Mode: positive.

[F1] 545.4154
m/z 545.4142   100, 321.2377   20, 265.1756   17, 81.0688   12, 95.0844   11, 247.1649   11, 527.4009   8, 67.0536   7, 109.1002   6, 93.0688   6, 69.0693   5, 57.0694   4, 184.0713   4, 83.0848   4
Fragment formulas: 321.2377 C18H34NaO3+, 265.1756 C14H26NaO3+, 81.0688 C6H9+. C32H58NaO5+; most likely C32H58O5 as [M+Na]+. No structure assigned. Eluted at 881 s.

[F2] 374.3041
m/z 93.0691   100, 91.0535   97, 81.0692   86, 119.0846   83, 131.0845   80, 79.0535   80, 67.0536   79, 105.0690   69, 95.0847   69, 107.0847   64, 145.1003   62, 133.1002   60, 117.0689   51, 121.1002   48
Main product ions: 131.0845 C10H11+, 119.0846 C9H11+, 93.0691 C7H9+, 91.0535 C7H7+, 81.0692 C6H9+, 79.0535 C6H7+. Composition C24H40NO2+; not identified further. Eluted at 879 s.

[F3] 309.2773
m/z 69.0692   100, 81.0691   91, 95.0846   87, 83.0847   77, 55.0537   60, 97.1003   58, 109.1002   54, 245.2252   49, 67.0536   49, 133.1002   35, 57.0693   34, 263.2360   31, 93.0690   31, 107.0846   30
Peaks explained: 97.1003 C7H13+, 95.0846 C7H11+, 83.0847 C6H11+, 81.0691 C6H9+, 69.0692 C5H9+, 55.0537 C4H7+. C20H37O2+; most likely C20H36O2 as [M+H]+. No structure assigned. Class: Fatty Acyls. Eluted at 895 s.

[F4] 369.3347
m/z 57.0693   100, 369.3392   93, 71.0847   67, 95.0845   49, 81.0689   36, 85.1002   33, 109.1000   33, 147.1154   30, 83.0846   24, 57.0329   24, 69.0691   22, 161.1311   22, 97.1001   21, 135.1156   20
No confident match or formula. Eluted at 893 s.

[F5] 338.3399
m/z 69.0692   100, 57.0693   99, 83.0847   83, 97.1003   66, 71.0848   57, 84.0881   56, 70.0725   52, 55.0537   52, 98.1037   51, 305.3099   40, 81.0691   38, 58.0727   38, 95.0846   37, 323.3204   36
Fragments: 83.0847 C6H11+, 69.0692 C5H9+, 57.0693 C4H9+. Composition C22H44NO+; not identified further. May be an in-source fragment. Eluted at 889 s.

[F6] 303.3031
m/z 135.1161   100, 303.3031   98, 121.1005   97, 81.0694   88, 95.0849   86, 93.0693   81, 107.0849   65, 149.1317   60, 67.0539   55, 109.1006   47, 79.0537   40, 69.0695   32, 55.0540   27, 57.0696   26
Fragment formulas: 135.1161 C10H15+, 121.1005 C9H13+. Composition C22H39+; not identified further. May be an in-source fragment. Eluted at 890 s.

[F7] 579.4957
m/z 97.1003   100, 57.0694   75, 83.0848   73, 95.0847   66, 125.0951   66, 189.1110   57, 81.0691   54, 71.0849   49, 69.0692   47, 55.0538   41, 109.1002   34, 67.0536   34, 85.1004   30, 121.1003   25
Main product ions: 189.1110 C9H17O4+, 125.0951 C8H13O+, 97.1003 C7H13+, 95.0847 C7H11+, 83.0848 C6H11+, 57.0694 C4H9+. Precursor ion composition C36H67O5+; no structure assigned. Eluted at 884 s.

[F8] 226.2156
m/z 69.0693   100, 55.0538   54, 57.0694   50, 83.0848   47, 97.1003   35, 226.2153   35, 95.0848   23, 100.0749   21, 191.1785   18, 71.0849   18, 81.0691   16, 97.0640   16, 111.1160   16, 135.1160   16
Fragments: 69.0693 C5H9+, 57.0694 C4H9+, 55.0538 C4H7+. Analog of FA 14:1; mass difference -0.9840, +HN -O. So [M+H]+ of C14H27NO. Reads as O replaced by NH (such as acid to amide). Eluted at 891 s.

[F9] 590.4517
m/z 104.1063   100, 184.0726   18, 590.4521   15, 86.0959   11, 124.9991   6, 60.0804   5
Assigned ions: 184.0726 C5H15NO4P+, 104.1063 C5H14NO+. Composition C32H65NO6P+; not identified further. Class: Glycerophospholipids. Eluted at 895 s.

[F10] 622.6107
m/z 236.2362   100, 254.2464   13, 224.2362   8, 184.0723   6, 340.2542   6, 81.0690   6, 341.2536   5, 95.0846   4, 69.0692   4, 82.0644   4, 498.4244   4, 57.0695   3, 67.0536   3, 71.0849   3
Fragments: 254.2464 C16H32NO+, 236.2362 C16H30N+, 224.2362 C15H30N+. C40H80NO3+; most likely C40H79NO3 as [M+H]+. No structure assigned. Eluted at 881 s.

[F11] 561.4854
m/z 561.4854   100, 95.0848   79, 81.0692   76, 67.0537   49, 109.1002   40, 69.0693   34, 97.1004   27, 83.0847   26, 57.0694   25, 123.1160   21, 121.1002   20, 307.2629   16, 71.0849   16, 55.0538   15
Fragment formulas: 95.0848 C7H11+, 81.0692 C6H9+, 67.0537 C5H7+. Composition C36H65O4+; not identified further. Eluted at 886 s.

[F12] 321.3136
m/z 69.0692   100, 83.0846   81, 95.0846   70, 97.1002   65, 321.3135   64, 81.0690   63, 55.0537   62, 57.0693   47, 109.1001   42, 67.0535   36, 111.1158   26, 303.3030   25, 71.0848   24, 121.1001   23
Fragment formulas: 97.1002 C7H13+, 95.0846 C7H11+, 83.0846 C6H11+, 81.0690 C6H9+, 69.0692 C5H9+, 55.0537 C4H7+. Composition C22H41O+; not identified further. May be an in-source fragment. Eluted at 889 s.

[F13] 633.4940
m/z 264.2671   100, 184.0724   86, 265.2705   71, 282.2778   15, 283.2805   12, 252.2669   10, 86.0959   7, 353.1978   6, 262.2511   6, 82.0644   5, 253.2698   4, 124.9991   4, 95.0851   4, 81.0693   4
[M+H]+ of SM 29:1;O2, C34H69N2O6P (rule-based lipid annotation). Eluted at 872 s.

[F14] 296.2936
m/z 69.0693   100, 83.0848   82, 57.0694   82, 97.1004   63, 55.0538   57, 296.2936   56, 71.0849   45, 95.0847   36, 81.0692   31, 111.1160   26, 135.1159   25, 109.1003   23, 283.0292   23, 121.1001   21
Peaks explained: 83.0848 C6H11+, 69.0693 C5H9+, 57.0694 C4H9+. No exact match. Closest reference: FA 18:1 amide ([M+H]+ 282.2791), shifted by +14.0157 (+CH2). So [M+H]+ of C19H37NO. Suggests one more CH2 (methylated form or homolog). Eluted at 891 s.

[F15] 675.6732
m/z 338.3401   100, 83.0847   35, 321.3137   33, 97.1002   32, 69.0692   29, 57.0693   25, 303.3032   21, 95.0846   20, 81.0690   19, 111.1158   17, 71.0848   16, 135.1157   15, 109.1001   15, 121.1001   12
Fragment formulas: 338.3401 C22H44NO+, 321.3137 C22H41O+, 97.1002 C7H13+, 83.0847 C6H11+. Composition C44H87N2O2+; not identified further. Eluted at 889 s.

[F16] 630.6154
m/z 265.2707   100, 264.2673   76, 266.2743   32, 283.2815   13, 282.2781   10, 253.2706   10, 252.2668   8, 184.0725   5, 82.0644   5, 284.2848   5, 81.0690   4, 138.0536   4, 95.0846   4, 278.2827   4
Peaks explained: 264.2673 C18H34N+, 252.2668 C17H34N+, 82.0644 C5H8N+. Fragments are those of a ceramide. Mass fits Cer 18:1;O2/24:1, C42H81NO3, as [M+H-H2O]+. Eluted at 894 s.

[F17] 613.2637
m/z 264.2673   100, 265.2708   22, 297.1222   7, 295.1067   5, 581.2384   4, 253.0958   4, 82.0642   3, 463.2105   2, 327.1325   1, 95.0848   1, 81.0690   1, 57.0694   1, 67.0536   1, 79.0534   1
Not annotated. Eluted at 880 s.

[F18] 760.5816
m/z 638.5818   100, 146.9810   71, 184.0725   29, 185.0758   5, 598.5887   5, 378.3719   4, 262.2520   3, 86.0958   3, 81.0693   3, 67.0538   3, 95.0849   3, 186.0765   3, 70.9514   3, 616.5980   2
Fragments: 598.5887 C41H76NO+, 184.0725 C5H15NO4P+. Lipid PC 34:1 (C42H82NO8P, [M+H]+); chains and positions are not fixed. Eluted at 876 s.

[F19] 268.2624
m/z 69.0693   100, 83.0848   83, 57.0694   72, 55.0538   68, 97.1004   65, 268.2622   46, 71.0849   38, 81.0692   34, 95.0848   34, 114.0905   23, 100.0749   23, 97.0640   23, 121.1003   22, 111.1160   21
Main product ions: 83.0848 C6H11+, 69.0693 C5H9+, 57.0694 C4H9+. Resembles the [M+H]+ spectrum of FA 18:1 amide (m/z 282.2791); the precursor differs by -CH2. That gives C17H33NO ([M+H]+). Probably one CH2 fewer (demethylated form or lower homolog); the site is not known. Eluted at 890 s.

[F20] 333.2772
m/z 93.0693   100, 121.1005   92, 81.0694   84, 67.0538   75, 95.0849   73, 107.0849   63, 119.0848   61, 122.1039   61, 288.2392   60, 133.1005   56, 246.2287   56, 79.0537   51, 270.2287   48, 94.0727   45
Fragments: 121.1005 C9H13+, 93.0693 C7H9+. Composition C22H37O2+; not identified further. Eluted at 887 s.

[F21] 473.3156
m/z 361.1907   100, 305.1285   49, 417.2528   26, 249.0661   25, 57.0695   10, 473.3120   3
Peaks explained: 361.1907 C21H30O3P+, 305.1285 C17H22O3P+. C29H46O3P+; most likely C29H45O3P as [M+H]+. No structure assigned. Eluted at 873 s.
Possible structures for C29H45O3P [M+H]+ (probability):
0.25 CC(C)(C)c1ccc(OP(C)(=O)Oc2ccc(C(C)(C)C)cc2C(C)(C)C)c(C(C)(C)C)c1
0.14 bis(2,4-ditert-butylphenyl) methyl phosphite, COP(Oc1ccc(C(C)(C)C)cc1C(C)(C)C)Oc1ccc(C(C)(C)C)cc1C(C)(C)C
0.11 Cc1cc(C(C)(C)C)c(OP(O)Oc2ccc(C(C)(C)C)cc2C(C)(C)C)c(C(C)(C)C)c1
0.50 none of these

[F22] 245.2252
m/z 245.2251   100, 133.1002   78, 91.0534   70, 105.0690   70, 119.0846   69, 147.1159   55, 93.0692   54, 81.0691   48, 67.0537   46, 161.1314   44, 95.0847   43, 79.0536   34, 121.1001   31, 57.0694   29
Main product ions: 147.1159 C11H15+, 133.1002 C10H13+, 119.0846 C9H11+, 105.0690 C8H9+, 93.0692 C7H9+, 91.0534 C7H7+. Composition C18H29+; not identified further. Eluted at 872 s.

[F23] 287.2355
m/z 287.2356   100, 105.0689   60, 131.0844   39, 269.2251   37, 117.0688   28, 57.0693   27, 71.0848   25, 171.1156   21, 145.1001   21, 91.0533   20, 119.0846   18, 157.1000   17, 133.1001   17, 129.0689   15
Main product ions: 269.2251 C20H29+, 131.0844 C10H11+, 117.0688 C9H9+, 105.0689 C8H9+, 71.0848 C5H11+, 57.0693 C4H9+. Composition C20H31O+; not identified further. Eluted at 871 s.

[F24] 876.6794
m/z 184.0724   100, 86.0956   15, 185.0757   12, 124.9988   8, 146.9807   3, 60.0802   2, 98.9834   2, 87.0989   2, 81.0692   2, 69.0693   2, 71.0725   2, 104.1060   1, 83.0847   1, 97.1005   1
Peaks explained: 184.0724 C5H15NO4P+, 124.9988 C2H6O4P+, 86.0956 C5H12N+. Lipid PC O-44:6 (C52H94NO7P, [M+H]+); chains and positions are not fixed. Eluted at 875 s.

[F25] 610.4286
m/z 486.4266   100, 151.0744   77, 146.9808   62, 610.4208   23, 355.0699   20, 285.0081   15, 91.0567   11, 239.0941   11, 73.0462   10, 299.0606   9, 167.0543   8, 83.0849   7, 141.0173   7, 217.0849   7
Assigned ions: 486.4266 C32H56NO2+, 217.0849 C13H13O3+, 167.0543 C5H11O6+, 151.0744 C9H11O2+, 141.0173 C6H5O4+, 83.0849 C6H11+. Composition C34H60NO8+; not identified further. Eluted at 890 s.

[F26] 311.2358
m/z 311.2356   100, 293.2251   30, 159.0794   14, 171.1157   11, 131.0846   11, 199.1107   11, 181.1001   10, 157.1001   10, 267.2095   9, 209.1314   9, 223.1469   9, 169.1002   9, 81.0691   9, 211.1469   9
Composition C22H31O+; not identified further. Eluted at 879 s.

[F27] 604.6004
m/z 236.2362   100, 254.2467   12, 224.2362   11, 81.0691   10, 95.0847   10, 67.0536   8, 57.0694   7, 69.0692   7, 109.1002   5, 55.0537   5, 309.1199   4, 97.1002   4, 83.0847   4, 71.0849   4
Main product ions: 254.2467 C16H32NO+, 236.2362 C16H30N+, 224.2362 C15H30N+, 95.0847 C7H11+, 81.0691 C6H9+, 67.0536 C5H7+. Composition C40H78NO2+; not identified further. Class: Sphingolipids. Eluted at 895 s.

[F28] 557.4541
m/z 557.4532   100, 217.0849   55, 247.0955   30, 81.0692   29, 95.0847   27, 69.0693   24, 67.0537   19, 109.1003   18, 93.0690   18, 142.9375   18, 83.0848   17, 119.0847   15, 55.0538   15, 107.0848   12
Main product ions: 247.0955 C14H15O4+, 217.0849 C13H13O3+. Tentative composition C36H61O4+. Eluted at 887 s.

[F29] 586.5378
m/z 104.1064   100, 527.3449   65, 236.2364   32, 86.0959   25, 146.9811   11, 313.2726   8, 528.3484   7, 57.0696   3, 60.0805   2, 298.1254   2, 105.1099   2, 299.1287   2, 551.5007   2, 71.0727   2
Composition C35H72NO5+; not identified further. Class: Glycerolipids. Eluted at 883 s.

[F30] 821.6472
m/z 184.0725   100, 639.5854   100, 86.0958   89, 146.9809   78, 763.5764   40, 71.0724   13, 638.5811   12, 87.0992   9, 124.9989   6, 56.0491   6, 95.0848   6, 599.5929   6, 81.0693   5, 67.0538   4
Main product ions: 146.9809 C2H5NaO4P+, 95.0848 C7H11+, 86.0958 C5H12N+, 81.0693 C6H9+, 67.0538 C5H7+, 56.0491 C3H6N+. Composition C46H91N2NaO6P+; not identified further. Eluted at 873 s.

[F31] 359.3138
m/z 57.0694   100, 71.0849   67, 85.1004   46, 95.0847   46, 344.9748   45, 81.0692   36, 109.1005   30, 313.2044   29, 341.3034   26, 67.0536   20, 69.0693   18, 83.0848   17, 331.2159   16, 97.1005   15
Fragment formulas: 85.1004 C6H13+, 71.0849 C5H11+, 57.0694 C4H9+. MG 18:0, C21H42O4, [M+H]+ (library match). Eluted at 873 s.

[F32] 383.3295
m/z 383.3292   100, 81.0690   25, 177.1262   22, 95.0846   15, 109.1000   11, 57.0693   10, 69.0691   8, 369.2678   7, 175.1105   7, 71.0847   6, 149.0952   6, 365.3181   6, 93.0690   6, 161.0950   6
Peaks explained: 177.1262 C12H17O+, 95.0846 C7H11+, 81.0690 C6H9+. Composition C27H43O+; not identified further. Eluted at 880 s.

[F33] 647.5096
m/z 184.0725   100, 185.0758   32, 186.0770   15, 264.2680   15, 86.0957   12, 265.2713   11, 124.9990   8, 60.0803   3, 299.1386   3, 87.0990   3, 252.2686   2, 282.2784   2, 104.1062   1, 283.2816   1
Fragment formulas: 184.0725 C5H15NO4P+, 124.9990 C2H6O4P+, 86.0957 C5H12N+. sphingomyelin; SM 30:1;O2; C35H71N2O6P; [M+H]+. Eluted at 891 s.

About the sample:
Organism or sample type: Homo sapiens
Instrument: Orbitrap Fusion Lumos
Sample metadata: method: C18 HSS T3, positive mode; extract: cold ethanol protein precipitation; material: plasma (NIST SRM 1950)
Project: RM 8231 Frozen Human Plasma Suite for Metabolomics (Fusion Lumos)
